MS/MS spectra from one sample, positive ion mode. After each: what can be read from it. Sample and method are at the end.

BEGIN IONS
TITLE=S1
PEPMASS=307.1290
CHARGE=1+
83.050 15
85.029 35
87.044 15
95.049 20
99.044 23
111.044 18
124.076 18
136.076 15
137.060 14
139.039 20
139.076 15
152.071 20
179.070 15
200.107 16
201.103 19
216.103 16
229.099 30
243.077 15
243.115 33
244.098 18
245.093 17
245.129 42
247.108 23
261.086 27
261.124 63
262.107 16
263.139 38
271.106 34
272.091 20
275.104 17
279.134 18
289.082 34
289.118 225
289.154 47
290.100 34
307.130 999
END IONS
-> Assigned ions: 289.118 C15H17N2O4+, 263.139 C14H19N2O3+, 261.124 C14H17N2O3+, 261.086 C13H13N2O4+, 245.129 C14H17N2O2+, 85.029 C4H5O2+. Ion formula C15H19N2O5+; adduct and structure open. It comes off at 117 s.

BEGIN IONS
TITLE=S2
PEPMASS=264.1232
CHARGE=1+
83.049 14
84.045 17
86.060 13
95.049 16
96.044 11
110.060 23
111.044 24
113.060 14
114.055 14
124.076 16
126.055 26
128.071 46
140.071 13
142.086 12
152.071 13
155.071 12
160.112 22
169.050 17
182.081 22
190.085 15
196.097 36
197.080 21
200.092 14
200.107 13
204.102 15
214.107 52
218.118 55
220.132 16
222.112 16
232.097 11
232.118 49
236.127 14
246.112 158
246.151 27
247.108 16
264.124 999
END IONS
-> Ion formula C14H18NO4+; adduct and structure open. It comes off at 117 s.

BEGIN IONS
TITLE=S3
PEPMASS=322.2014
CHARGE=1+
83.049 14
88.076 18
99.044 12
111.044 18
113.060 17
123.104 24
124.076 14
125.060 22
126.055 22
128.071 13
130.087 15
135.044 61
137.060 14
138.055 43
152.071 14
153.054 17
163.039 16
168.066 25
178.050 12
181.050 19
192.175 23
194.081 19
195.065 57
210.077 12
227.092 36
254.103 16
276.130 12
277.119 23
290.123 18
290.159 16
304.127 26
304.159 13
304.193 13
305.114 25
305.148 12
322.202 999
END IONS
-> Ion formula C18H28NO4+; adduct and structure open. It comes off at 118 s.

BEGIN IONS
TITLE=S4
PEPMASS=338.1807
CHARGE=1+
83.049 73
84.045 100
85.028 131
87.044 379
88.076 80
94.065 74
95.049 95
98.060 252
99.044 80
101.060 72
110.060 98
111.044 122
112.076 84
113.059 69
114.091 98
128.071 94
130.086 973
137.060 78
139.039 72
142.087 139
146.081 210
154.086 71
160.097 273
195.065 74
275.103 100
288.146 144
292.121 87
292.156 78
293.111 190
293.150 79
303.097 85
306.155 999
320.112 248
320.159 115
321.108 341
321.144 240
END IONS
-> Peaks explained: 306.155 C13H24NO7+, 160.097 C7H14NO3+, 130.086 C6H12NO2+, 87.044 C4H7O2+. C14H28NO8+; most likely C14H27NO8 as [M+H]+. No structure assigned. Likely class: Organooxygen compounds. It comes off at 118 s.

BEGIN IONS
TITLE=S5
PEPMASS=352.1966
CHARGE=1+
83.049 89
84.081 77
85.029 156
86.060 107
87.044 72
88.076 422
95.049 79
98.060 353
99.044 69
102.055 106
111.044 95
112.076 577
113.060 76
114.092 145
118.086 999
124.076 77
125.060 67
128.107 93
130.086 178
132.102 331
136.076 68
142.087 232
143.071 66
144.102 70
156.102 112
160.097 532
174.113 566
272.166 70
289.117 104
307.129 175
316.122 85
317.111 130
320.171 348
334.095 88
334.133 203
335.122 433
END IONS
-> C15H30NO8+; most likely C15H29NO8 as [M+H]+. No structure assigned. It comes off at 119 s.

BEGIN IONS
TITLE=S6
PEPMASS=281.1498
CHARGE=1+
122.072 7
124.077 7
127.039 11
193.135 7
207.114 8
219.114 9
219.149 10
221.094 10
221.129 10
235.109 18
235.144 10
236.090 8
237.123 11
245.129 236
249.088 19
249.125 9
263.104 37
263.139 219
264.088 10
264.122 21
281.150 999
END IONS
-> Main product ions: 263.139 C14H19N2O3+, 245.129 C14H17N2O2+, 237.123 C12H17N2O3+, 235.109 C12H15N2O3+. Ion formula C14H21N2O4+; adduct and structure open. It comes off at 120 s.
Ranked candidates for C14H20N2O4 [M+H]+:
  NCCCC(NC(Cc1ccccc1)C(=O)O)C(=O)O (16%)
  2,5-bis(propylamino)terephthalic acid, CCCNc1cc(C(=O)O)c(NCCC)cc1C(=O)O (9%)
  something else (75%)

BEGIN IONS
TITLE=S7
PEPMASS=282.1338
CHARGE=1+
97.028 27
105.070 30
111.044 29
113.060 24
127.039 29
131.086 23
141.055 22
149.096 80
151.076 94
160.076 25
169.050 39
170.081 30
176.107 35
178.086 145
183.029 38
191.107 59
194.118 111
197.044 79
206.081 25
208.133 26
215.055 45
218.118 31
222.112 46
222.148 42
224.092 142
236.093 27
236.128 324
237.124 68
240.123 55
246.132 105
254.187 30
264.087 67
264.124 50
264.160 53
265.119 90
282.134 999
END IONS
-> C14H20NO5+; most likely C14H19NO5 as [M+H]+. No structure assigned. It comes off at 120 s.

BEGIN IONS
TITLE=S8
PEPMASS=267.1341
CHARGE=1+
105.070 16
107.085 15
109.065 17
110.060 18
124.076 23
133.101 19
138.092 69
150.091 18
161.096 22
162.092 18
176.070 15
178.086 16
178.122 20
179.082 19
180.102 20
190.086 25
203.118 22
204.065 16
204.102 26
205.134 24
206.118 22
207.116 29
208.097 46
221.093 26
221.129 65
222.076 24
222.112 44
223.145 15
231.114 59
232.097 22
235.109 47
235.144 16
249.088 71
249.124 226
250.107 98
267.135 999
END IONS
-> Ion formula C13H19N2O4+; adduct and structure open. It comes off at 124 s.

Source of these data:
Source given for the study: Ocean Environmental Samples
Mass spectrometer: Q Exactive
Run details: method: Q Exactive
Study: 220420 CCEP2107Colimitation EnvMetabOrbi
